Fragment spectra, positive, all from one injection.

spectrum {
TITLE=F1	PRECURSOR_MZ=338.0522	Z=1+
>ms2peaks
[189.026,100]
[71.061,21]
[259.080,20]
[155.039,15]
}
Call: C8H15N7O2S3, seen as [M+H]+; assigned to famotidine, NC(N)=Nc1nc(CSCCC(N)=NS(N)(=O)=O)cs1. Class: Azoles. Estimated probability 0.95. Observed at 34 s.
Annotated peaks: 71.061 = C3H7N2+; 155.039 = C5H7N4S+ from *Cc1csc(N=C(N)N)n1; 189.026 = C5H9N4S2+ from *SCc1csc(N=C(N)N)n1; 259.080 = C8H15N6S2+ from *N=C(N)CCSCc1csc(N=C(N)N)n1
Chance of each structure for C8H15N7O2S3 [M+H]+: famotidine, NC(N)=Nc1nc(CSCCC(N)=NS(N)(=O)=O)cs1: 95%; not listed: 5%

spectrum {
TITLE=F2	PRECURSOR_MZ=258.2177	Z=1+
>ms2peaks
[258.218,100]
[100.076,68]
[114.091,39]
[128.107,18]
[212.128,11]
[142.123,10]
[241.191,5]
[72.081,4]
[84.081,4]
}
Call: C13H28N3O2+; most likely C13H27N3O2 as [M+H]+. No structure assigned. Estimated probability 0.84. Observed at 29 s.
Annotated peaks: 72.081 = C4H10N+; 84.081 = C5H10N+; 100.076 = C5H10NO+; 114.091 = C6H12NO+; 128.107 = C7H14NO+; 142.123 = C8H16NO+; 241.191 = C13H25N2O2+; 258.218 = precursor
Chance of each structure for C13H27N3O2 [M+H]+: CCCC(=O)NCCCCNCCCNC(C)=O (in silico): 12%; CCCC(=O)NCCCNCCCCNC(C)=O (in silico): 7%; not listed: 81%

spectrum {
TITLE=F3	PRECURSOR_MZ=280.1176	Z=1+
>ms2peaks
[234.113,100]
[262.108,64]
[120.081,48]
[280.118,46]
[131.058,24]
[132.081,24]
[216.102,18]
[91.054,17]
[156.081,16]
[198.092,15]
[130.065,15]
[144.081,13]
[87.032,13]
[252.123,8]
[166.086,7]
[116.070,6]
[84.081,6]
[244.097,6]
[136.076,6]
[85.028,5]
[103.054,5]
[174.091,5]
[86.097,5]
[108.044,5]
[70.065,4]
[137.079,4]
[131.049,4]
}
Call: Ion formula C14H18NO5+; adduct and structure open. Class: Carboxylic acids and derivatives. Estimated probability 0.99. Observed at 33 s.
Annotated peaks: 70.065 = C4H8N+; 84.081 = C5H10N+; 85.028 = C4H5O2+; 86.097 = C5H12N+; 91.054 = C7H7+; 103.054 = C8H7+; 108.044 = C6H6NO+; 116.070 = C5H10NO2+; 120.081 = C8H10N+; 130.065 = C9H8N+; 131.049 = C9H7O+; 132.081 = C9H10N+; 136.076 = C8H10NO+; 144.081 = C10H10N+; 156.081 = C11H10N+; 166.086 = C9H12NO2+; 174.091 = C11H12NO+; 198.092 = C13H12NO+; 216.102 = C13H14NO2+; 234.113 = C13H16NO3+; 244.097 = C14H14NO3+; 252.123 = C13H18NO4+; 262.108 = C14H16NO4+; 280.118 = precursor

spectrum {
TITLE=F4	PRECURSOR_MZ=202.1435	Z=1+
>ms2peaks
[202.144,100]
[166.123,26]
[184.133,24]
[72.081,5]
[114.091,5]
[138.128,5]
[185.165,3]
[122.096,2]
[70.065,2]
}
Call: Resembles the [M+H]+ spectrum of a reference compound (CC(O)CNCCCCCC(=O)O, m/z 190.1438); the precursor differs by +C. Ion C10H20NO3+, neutral C10H19NO3. The formula is firmer than the structure. Observed at 22 s.
Annotated peaks: 70.065 = C4H8N+; 138.128 = C9H16N+; 166.123 = C10H16NO+; 184.133 = C10H18NO2+; 202.144 = precursor

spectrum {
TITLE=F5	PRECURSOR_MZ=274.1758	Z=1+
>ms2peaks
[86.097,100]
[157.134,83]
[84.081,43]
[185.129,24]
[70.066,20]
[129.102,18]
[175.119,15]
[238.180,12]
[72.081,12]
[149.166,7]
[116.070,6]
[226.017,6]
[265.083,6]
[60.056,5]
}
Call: C12H24N3O4+; most likely C12H23N3O4 as [M+H]+. No structure assigned. Class: Polypeptides. Estimated probability 0.97. Observed at 34 s.
Annotated peaks: 70.066 = C4H8N+; 72.081 = C4H10N+; 84.081 = C5H10N+; 86.097 = C5H12N+; 116.070 = C5H10NO2+; 129.102 = C6H13N2O+; 157.134 = C8H17N2O+; 185.129 = C9H17N2O2+
Chance of each structure for C12H23N3O4 [M+H]+: Ile-Ala-Ala, CCC(C)C(N)C(=O)NC(C)C(=O)NC(C)C(=O)O: 15%; Leu-Ala-Ala, CC(C)CC(N)C(=O)NC(C)C(=O)NC(C)C(=O)O: 11%; not listed: 74%

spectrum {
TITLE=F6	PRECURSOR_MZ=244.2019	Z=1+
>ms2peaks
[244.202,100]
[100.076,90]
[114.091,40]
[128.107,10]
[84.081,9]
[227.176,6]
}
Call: C12H26N3O2+; most likely C12H25N3O2 as [M+H]+. No structure assigned. Class: Carboxylic acids and derivatives. Estimated probability 0.98. Observed at 24 s.
Annotated peaks: 84.081 = C5H10N+; 100.076 = C5H10NO+; 114.091 = C6H12NO+; 128.107 = C7H14NO+; 227.176 = C12H23N2O2+; 244.202 = precursor
Chance of each structure for C12H25N3O2 [M+H]+: CCC(=O)NCCCCNCCCNC(C)=O (in silico): 17%; CCC(=O)NCCCNCCCCNC(C)=O (in silico): 4%; not listed: 79%

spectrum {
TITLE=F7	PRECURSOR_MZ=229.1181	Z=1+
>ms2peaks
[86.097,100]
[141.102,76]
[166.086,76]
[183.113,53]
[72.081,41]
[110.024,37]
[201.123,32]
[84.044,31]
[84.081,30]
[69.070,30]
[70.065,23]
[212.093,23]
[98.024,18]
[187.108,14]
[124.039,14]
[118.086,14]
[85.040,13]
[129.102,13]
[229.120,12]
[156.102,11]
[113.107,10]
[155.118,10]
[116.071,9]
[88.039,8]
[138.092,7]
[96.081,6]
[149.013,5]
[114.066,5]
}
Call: Ion formula C10H17N2O4+; adduct and structure open. Class: Carboxylic acids and derivatives. Estimated probability 1.00. Observed at 32 s.
Annotated peaks: 69.070 = C5H9+; 70.065 = C4H8N+; 72.081 = C4H10N+; 84.044 = C4H6NO+; 84.081 = C5H10N+; 85.040 = C3H5N2O+; 86.097 = C5H12N+; 88.039 = C3H6NO2+; 96.081 = C6H10N+; 98.024 = C4H4NO2+; 110.024 = C5H4NO2+; 113.107 = C6H13N2+; 116.071 = C5H10NO2+; 118.086 = C5H12NO2+; 124.039 = C6H6NO2+; 129.102 = C6H13N2O+; 138.092 = C8H12NO+; 141.102 = C7H13N2O+; 155.118 = C8H15N2O+; 156.102 = C8H14NO2+; 166.086 = C9H12NO2+; 183.113 = C9H15N2O2+; 187.108 = C8H15N2O3+; 201.123 = C9H17N2O3+; 229.120 = precursor

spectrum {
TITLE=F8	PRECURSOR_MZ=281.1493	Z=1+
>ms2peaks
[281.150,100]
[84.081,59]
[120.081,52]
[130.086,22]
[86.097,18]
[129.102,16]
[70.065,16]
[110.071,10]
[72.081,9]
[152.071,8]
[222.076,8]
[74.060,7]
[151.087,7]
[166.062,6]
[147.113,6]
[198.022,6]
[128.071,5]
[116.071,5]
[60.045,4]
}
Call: Ion formula C14H21N2O4+; adduct and structure open. Class: Carboxylic acids and derivatives. Estimated probability 0.95. Observed at 26 s.
Annotated peaks: 60.045 = C2H6NO+; 70.065 = C4H8N+; 72.081 = C4H10N+; 74.060 = C3H8NO+; 84.081 = C5H10N+; 86.097 = C5H12N+; 116.071 = C5H10NO2+; 120.081 = C8H10N+; 128.071 = C6H10NO2+; 129.102 = C6H13N2O+; 130.086 = C6H12NO2+; 147.113 = C6H15N2O2+; 151.087 = C8H11N2O+; 152.071 = C8H10NO2+; 166.062 = C9H10O3+•; 222.076 = C11H12NO4+; 281.150 = precursor

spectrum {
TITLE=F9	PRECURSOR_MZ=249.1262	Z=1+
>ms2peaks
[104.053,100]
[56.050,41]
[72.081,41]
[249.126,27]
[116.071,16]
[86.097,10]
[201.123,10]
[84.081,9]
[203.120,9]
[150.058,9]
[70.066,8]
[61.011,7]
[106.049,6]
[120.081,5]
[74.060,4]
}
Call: [M+H]+ of C10H20N2O3S. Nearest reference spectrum met-val, CSCCC(N)C(=O)NC(C(=O)O)C(C)C; the fit is partial, so an isomer is as likely. Compound class: Carboxylic acids and derivatives. Observed at 35 s.
Annotated peaks: 56.050 = C3H6N+; 61.011 = C2H5S+; 70.066 = C4H8N+; 72.081 = C4H10N+; 74.060 = C3H8NO+; 84.081 = C5H10N+; 86.097 = C5H12N+; 104.053 = C4H10NS+; 116.071 = C5H10NO2+; 120.081 = C8H10N+; 201.123 = C9H17N2O3+; 249.126 = precursor

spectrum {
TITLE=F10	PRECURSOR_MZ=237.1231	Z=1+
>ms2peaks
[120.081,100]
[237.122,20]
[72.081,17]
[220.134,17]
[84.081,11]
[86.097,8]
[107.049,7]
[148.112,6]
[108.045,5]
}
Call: C12H17N2O3+; most likely C12H16N2O3 as [M+H]+. No structure assigned. Estimated probability 0.96. Observed at 35 s.
Annotated peaks: 72.081 = C4H10N+; 84.081 = C5H10N+; 86.097 = C5H12N+; 107.049 = C7H7O+; 108.045 = C6H6NO+; 120.081 = C8H10N+; 148.112 = C10H14N+; 237.122 = precursor

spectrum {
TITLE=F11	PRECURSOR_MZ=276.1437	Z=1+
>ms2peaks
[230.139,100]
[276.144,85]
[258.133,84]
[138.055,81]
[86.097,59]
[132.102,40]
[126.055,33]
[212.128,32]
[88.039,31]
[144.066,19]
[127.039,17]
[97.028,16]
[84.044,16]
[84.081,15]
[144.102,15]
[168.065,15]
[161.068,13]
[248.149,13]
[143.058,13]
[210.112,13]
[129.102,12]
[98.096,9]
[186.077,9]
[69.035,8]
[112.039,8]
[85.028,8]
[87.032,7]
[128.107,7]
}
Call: Ion formula C12H22NO6+; adduct and structure open. Class: Carboxylic acids and derivatives. Estimated probability 1.00. Observed at 23 s.
Annotated peaks: 84.044 = C4H6NO+; 84.081 = C5H10N+; 85.028 = C4H5O2+; 86.097 = C5H12N+; 88.039 = C3H6NO2+; 97.028 = C5H5O2+; 98.096 = C6H12N+; 112.039 = C5H6NO2+; 126.055 = C6H8NO2+; 127.039 = C6H7O3+; 128.107 = C7H14NO+; 132.102 = C6H14NO2+; 138.055 = C7H8NO2+; 144.066 = C6H10NO3+; 144.102 = C7H14NO2+; 186.077 = C8H12NO4+; 210.112 = C11H16NO3+; 212.128 = C11H18NO3+; 230.139 = C11H20NO4+; 248.149 = C11H22NO5+; 258.133 = C12H20NO5+; 276.144 = precursor

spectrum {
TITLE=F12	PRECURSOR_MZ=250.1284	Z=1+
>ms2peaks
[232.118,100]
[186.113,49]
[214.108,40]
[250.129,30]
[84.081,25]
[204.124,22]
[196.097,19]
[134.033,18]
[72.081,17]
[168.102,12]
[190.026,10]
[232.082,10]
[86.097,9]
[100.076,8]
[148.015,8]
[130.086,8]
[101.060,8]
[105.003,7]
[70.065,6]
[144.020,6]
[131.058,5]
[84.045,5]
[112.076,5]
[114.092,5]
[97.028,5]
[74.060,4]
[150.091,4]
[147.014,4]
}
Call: C10H20NO6+; most likely C10H19NO6 as [M+H]+. No structure assigned. Class: Carboxylic acids and derivatives. Estimated probability 0.94. Observed at 21 s.
Annotated peaks: 70.065 = C4H8N+; 72.081 = C4H10N+; 74.060 = C3H8NO+; 84.045 = C4H6NO+; 84.081 = C5H10N+; 86.097 = C5H12N+; 97.028 = C5H5O2+; 100.076 = C5H10NO+; 101.060 = C5H9O2+; 112.076 = C6H10NO+; 114.092 = C6H12NO+; 130.086 = C6H12NO2+; 150.091 = C9H12NO+; 168.102 = C9H14NO2+; 186.113 = C9H16NO3+; 196.097 = C10H14NO3+; 204.124 = C9H18NO4+; 214.108 = C10H16NO4+; 232.118 = C10H18NO5+; 250.129 = precursor
Chance of each structure for C10H19NO6 [M+H]+: CC(C)C(NCC1(O)OCC(O)C1O)C(=O)O (in silico): 14%; CC(C)C(NCC(=O)C(O)C(O)CO)C(=O)O: 13%; O=C(O)CCCCNCC1(O)OCC(O)C1O: 4%; not listed: 69%

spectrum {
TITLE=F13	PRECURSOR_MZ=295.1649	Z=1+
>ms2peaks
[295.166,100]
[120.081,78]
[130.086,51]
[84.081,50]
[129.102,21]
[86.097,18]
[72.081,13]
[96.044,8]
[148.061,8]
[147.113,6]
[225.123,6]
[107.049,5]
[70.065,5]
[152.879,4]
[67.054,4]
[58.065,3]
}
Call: Ion formula C15H23N2O4+; adduct and structure open. Class: Carboxylic acids and derivatives. Estimated probability 0.92. Observed at 36 s.
Annotated peaks: 58.065 = C3H8N+; 67.054 = C5H7+; 70.065 = C4H8N+; 72.081 = C4H10N+; 84.081 = C5H10N+; 86.097 = C5H12N+; 96.044 = C5H6NO+; 107.049 = C7H7O+; 120.081 = C8H10N+; 129.102 = C6H13N2O+; 130.086 = C6H12NO2+; 147.113 = C6H15N2O2+; 148.061 = C5H10NO4+; 225.123 = C11H17N2O3+; 295.166 = precursor

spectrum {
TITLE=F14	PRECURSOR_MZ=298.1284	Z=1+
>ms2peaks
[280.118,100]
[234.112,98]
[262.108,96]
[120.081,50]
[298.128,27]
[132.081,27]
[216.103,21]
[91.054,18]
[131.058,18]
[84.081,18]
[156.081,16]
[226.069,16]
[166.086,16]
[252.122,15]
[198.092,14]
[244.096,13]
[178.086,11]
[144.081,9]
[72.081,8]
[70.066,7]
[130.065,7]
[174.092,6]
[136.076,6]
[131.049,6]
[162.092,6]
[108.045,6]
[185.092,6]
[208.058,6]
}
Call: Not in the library, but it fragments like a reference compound (O=CC(NC(Cc1ccccc1)C(=O)O)C(O)C(O)C(O)CO) offset by -30.0106 = -CH2O. Formula C14H19NO6, [M+H]+. The link is tentative. Observed at 30 s.
Annotated peaks: 91.054 = C7H7+; 120.081 = C8H10N+; 130.065 = C9H8N+; 131.049 = C9H7O+; 132.081 = C9H10N+; 136.076 = C8H10NO+; 144.081 = C10H10N+; 156.081 = C11H10N+; 162.092 = C10H12NO+; 166.086 = C9H12NO2+; 174.092 = C11H12NO+; 178.086 = C10H12NO2+; 198.092 = C13H12NO+; 216.103 = C13H14NO2+; 234.112 = C13H16NO3+; 262.108 = C14H16NO4+; 280.118 = C14H18NO5+; 298.128 = precursor

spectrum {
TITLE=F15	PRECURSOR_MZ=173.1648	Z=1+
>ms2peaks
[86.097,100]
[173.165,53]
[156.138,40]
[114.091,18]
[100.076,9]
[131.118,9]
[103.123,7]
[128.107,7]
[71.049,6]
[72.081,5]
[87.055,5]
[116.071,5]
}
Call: C9H21N2O+; most likely C9H20N2O as [M+H]+. No structure assigned. Class: Carboximidic acids and derivatives. Estimated probability 0.96. Observed at 28 s.
Annotated peaks: 71.049 = C4H7O+; 72.081 = C4H10N+; 86.097 = C5H12N+; 87.055 = C3H7N2O+; 100.076 = C5H10NO+; 103.123 = C5H15N2+; 114.091 = C6H12NO+; 128.107 = C7H14NO+; 131.118 = C6H15N2O+; 156.138 = C9H18NO+; 173.165 = precursor

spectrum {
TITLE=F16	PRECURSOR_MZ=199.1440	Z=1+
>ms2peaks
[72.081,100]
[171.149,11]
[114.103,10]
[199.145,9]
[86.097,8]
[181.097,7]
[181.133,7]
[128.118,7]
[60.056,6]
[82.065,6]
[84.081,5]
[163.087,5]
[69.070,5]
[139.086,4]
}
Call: Ion formula C10H19N2O2+; adduct and structure open. Another ion of the same compound would help confirm this. Estimated probability 0.98. Observed at 29 s.
Annotated peaks: 69.070 = C5H9+; 72.081 = C4H10N+; 82.065 = C5H8N+; 84.081 = C5H10N+; 86.097 = C5H12N+; 139.086 = C7H11N2O+; 171.149 = C9H19N2O+; 181.133 = C10H17N2O+; 199.145 = precursor

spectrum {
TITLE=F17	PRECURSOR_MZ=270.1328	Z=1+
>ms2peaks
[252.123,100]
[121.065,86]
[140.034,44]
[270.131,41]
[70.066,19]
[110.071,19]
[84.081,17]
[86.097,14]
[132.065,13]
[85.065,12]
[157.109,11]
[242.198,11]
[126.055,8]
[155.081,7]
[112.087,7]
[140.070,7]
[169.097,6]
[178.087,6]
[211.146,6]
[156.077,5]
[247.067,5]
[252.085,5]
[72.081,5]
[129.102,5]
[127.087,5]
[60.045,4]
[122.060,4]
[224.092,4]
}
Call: Best ion formula, uncertain: C13H20NO5+. Another ion of the same compound would help confirm this. Estimated probability 0.57. Observed at 26 s.
Annotated peaks: 60.045 = C2H6NO+; 70.066 = C4H8N+; 72.081 = C4H10N+; 84.081 = C5H10N+; 85.065 = C5H9O+; 86.097 = C5H12N+; 121.065 = C8H9O+; 122.060 = C7H8NO+; 126.055 = C6H8NO2+; 132.065 = C5H10NO3+; 140.034 = C6H6NO3+; 140.070 = C7H10NO2+; 178.087 = C10H12NO2+; 224.092 = C11H14NO4+; 252.123 = C13H18NO4+; 270.131 = precursor

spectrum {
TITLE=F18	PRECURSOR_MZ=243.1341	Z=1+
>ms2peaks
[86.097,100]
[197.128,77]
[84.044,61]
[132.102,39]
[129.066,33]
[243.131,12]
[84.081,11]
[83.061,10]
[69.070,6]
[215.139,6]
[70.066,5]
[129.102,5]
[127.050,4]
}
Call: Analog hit: Pyroglutamylvaline | CC(C)C(NC(=O)C1CCC(=O)N1)C(=O)O | [M+H]+ | delta +14.0157 | +CH2. That gives C11H18N2O4 ([M+H]+). Most simply one more CH2 (methylated form or homolog), position undetermined. The formula is firmer than the structure. Observed at 31 s.
Annotated peaks: 69.070 = C5H9+; 70.066 = C4H8N+; 84.044 = C4H6NO+; 84.081 = C5H10N+; 86.097 = C5H12N+; 129.066 = C5H9N2O2+; 132.102 = C6H14NO2+; 197.128 = C10H17N2O2+

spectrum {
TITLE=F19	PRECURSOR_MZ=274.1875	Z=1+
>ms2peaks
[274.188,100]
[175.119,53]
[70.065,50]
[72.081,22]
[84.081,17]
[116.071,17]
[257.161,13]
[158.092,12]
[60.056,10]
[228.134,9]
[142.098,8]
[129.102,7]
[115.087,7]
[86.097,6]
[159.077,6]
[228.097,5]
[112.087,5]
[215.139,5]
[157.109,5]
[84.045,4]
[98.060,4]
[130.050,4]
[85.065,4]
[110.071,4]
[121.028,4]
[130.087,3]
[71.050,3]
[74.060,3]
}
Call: C11H24N5O3+; most likely C11H23N5O3 as [M+H]+. No structure assigned. Class: Carboxylic acids and derivatives. Estimated probability 0.95. Observed at 21 s.
Annotated peaks: 70.065 = C4H8N+; 71.050 = C4H7O+; 72.081 = C4H10N+; 74.060 = C3H8NO+; 84.045 = C4H6NO+; 84.081 = C5H10N+; 85.065 = C5H9O+; 86.097 = C5H12N+; 98.060 = C5H8NO+; 110.071 = C5H8N3+; 112.087 = C5H10N3+; 115.087 = C5H11N2O+; 116.071 = C5H10NO2+; 121.028 = C7H5O2+; 129.102 = C6H13N2O+; 130.050 = C5H8NO3+; 130.087 = C6H12NO2+; 142.098 = C6H12N3O+; 157.109 = C6H13N4O+; 158.092 = C6H12N3O2+; 159.077 = C6H11N2O3+; 175.119 = C6H15N4O2+; 215.139 = C10H19N2O3+; 228.134 = C10H18N3O3+; 257.161 = C11H21N4O3+; 274.188 = precursor
Chance of each structure for C11H23N5O3 [M+H]+: Arg-Val, CC(C)C(NC(=O)C(N)CCCNC(=N)N)C(=O)O: 6%; Valylarginine, CC(C)C(N)C(=O)NC(CCCNC(=N)N)C(=O)O: 4%; not listed: 90%

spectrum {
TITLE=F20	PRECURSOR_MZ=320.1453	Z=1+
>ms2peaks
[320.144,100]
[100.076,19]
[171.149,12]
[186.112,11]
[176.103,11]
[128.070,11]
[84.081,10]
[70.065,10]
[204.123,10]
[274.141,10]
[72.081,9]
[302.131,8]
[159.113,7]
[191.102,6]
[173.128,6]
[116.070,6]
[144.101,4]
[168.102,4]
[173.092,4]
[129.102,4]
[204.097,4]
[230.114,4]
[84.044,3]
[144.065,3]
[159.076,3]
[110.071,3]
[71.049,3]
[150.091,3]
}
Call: Best ion formula, uncertain: C12H22N3O7+. Estimated probability 0.57. Observed at 21 s.
Annotated peaks: 70.065 = C4H8N+; 71.049 = C4H7O+; 72.081 = C4H10N+; 84.044 = C4H6NO+; 84.081 = C5H10N+; 100.076 = C5H10NO+; 110.071 = C5H8N3+; 116.070 = C5H10NO2+; 128.070 = C6H10NO2+; 129.102 = C6H13N2O+; 144.065 = C6H10NO3+; 144.101 = C7H14NO2+; 150.091 = C9H12NO+; 159.076 = C6H11N2O3+; 159.113 = C7H15N2O2+; 168.102 = C9H14NO2+; 171.149 = C9H19N2O+; 173.092 = C7H13N2O3+; 173.128 = C8H17N2O2+; 176.103 = C6H14N3O3+; 186.112 = C9H16NO3+; 191.102 = C7H15N2O4+; 204.097 = C7H14N3O4+; 204.123 = C9H18NO4+; 230.114 = C9H16N3O4+; 274.141 = C11H20N3O5+; 320.144 = precursor

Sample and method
Source: Homo sapiens
Mass spectrometer: Q Exactive
Study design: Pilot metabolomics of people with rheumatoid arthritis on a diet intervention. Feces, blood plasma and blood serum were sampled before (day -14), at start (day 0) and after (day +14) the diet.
Clinical group: rheumatoid arthritis
Time: 14 days after diet start
Material: feces
Treatment: Rox diet
Title: Pilot Data - Human Rheumatoid arthritis
Tags: blood serum, blood plasma, fecal, human, metabolomics
